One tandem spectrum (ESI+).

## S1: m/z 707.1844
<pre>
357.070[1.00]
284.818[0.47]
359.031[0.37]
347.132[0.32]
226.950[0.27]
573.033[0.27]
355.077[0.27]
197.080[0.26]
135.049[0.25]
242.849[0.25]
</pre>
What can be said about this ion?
The ion is C30H36NaO18+. This ion alone may not settle the call. Eluted at 9.5 min.

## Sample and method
Sample origin: Homo sapiens
Instrument: maXis
Preparation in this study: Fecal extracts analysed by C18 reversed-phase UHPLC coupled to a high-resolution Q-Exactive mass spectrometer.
Sample metadata: material: feces; clinical group: ulcerative colitis
Project: IBD Severity Part 2 Human Samples
